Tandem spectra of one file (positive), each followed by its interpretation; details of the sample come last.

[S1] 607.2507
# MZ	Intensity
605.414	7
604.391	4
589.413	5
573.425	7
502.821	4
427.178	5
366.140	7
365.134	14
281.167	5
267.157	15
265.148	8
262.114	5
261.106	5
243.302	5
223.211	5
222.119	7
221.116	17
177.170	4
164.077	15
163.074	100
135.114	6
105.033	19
Composition C34H39O10+; not identified further. Another ion of the same compound would help confirm this. tR 6.9 min.

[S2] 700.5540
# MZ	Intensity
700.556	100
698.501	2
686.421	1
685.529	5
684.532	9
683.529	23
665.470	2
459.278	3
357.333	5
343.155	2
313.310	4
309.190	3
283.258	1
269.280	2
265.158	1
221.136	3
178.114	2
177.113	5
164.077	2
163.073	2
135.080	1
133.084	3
Fragment formulas: 683.529 C36H75O11+, 459.278 C20H43O11+, 357.333 C22H45O3+, 313.310 C20H41O2+, 309.190 C14H29O7+, 133.084 C6H13O3+. Composition C36H78NO11+; not identified further. Likely class: Organooxygen compounds. tR 7.9 min.

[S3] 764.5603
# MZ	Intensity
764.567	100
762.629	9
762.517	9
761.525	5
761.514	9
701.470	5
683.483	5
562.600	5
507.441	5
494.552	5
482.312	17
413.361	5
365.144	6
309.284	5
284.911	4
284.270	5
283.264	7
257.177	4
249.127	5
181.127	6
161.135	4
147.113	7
[M+Na]+ of HexCer 36:2;O3, C42H79NO9. Another ion of the same compound would help confirm this. tR 9.2 min.

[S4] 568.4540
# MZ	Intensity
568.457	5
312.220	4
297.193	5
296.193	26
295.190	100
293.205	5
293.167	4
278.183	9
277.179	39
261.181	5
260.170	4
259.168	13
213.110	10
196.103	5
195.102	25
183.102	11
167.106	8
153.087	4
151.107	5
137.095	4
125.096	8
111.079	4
C33H62NO6+; most likely C33H58O6 as [M+NH4]+. No structure assigned. tR 8.8 min.

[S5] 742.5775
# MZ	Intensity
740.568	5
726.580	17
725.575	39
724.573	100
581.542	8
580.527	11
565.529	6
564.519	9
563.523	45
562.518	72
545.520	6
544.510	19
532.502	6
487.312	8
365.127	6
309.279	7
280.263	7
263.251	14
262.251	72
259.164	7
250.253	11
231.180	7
Assigned ions: 724.573 C42H78NO8+, 580.527 C36H70NO4+, 562.518 C36H68NO3+, 544.510 C36H66NO2+, 262.251 C18H32N+, 250.253 C17H32N+. C42H80NO9+; most likely C42H79NO9 as [M+H]+. No structure assigned. Likely class: Sphingolipids. tR 9.2 min.

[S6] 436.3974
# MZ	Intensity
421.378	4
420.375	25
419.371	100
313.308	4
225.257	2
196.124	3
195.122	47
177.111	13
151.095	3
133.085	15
C24H54NO5+; most likely C24H50O5 as [M+NH4]+. No structure assigned. Likely class: Organooxygen compounds. tR 8.0 min.
Possible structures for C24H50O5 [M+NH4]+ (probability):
2-[2-[2-(2-hexadecoxyethoxy)ethoxy]ethoxy]ethanol, CCCCCCCCCCCCCCCCOCCOCCOCCOCCO: 0.50
not listed: 0.50

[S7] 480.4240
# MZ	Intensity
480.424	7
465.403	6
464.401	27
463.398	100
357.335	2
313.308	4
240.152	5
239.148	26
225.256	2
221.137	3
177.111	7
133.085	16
C26H58NO6+; most likely C26H54O6 as [M+NH4]+. No structure assigned. Likely class: Organooxygen compounds. tR 8.0 min.
Possible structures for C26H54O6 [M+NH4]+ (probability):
2-[2-[2-[2-(2-hexadecoxyethoxy)ethoxy]ethoxy]ethoxy]ethanol, CCCCCCCCCCCCCCCCOCCOCCOCCOCCOCCO: 0.46
not listed: 0.54

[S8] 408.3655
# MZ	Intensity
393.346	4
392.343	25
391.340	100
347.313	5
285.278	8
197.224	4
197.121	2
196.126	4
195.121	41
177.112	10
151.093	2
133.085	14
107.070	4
Peaks explained: 391.340 C22H47O5+, 347.313 C20H43O4+, 195.121 C8H19O5+. C22H50NO5+; most likely C22H46O5 as [M+NH4]+. No structure assigned. Likely class: Organooxygen compounds. tR 7.4 min.
Possible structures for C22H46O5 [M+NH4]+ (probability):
2-[2-[2-(2-tetradecoxyethoxy)ethoxy]ethoxy]ethanol, CCCCCCCCCCCCCCOCCOCCOCCOCCO: 0.45
CCCCCCCCCCC(C)CCOCCOCCOCCOCCO (in silico): 0.03
not listed: 0.52

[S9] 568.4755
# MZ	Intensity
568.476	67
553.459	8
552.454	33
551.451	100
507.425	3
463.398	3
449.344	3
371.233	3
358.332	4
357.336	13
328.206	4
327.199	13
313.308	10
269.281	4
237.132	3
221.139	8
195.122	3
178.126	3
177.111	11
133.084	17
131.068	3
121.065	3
Main product ions: 551.451 C30H63O8+, 327.199 C14H31O8+. C30H66NO8+; most likely C30H62O8 as [M+NH4]+. No structure assigned. Likely class: Organooxygen compounds. tR 8.0 min.
Possible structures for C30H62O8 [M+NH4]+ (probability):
CCCCCCCCCCCCCCCCOCCOCCOCCOCCOCCOCCOCCO: 0.52
CCCCCCCCC(CCCCCC)COCCOCCOCCOCCOCCOCCOCCO: 0.04
not listed: 0.44

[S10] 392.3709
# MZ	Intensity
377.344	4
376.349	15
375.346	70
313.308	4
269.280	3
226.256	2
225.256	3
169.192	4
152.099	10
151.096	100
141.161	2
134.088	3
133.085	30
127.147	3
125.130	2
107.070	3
C22H50NO4+; most likely C22H46O4 as [M+NH4]+. No structure assigned. tR 8.1 min.
Possible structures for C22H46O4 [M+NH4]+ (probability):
2-[2-(2-hexadecoxyethoxy)ethoxy]ethanol, CCCCCCCCCCCCCCCCOCCOCCOCCO: 0.29
2-[2-[2-(2-hexyldecoxy)ethoxy]ethoxy]ethanol, CCCCCCCCC(CCCCCC)COCCOCCOCCO: 0.12
not listed: 0.59

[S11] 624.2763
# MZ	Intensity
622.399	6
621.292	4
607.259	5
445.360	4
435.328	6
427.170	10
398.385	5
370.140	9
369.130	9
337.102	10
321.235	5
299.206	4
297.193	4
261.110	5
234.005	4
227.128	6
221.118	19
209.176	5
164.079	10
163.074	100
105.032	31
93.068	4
Peaks explained: 163.074 C10H11O2+, 105.032 C7H5O+. C34H42NO10+; most likely C34H38O10 as [M+NH4]+. No structure assigned. tR 6.9 min.

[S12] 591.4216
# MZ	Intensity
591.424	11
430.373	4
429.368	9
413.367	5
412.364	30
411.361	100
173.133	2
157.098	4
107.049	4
Fragment formulas: 429.368 C29H49O2+, 411.361 C29H47O+. C35H59O7+; most likely C35H58O7 as [M+H]+. No structure assigned. tR 7.2 min.
Possible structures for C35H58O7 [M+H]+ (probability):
CCC(CCC(C)C1CCC2C3C(=O)C=C4CC(OC5OC(CO)C(O)C(O)C5O)CCC4(C)C3CCC12C)C(C)C: 0.47
not listed: 0.53

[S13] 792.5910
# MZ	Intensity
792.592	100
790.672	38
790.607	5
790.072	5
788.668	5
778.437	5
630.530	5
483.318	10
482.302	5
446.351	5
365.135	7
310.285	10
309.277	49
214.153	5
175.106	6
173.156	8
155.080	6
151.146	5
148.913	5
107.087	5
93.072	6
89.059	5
[M+Na]+ of HexCer 38:2;O3, C44H83NO9. Another ion of the same compound would help confirm this. tR 9.8 min.

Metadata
Organism: Homo sapiens
Mass spectrometer: maXis
Material: skin swab
Data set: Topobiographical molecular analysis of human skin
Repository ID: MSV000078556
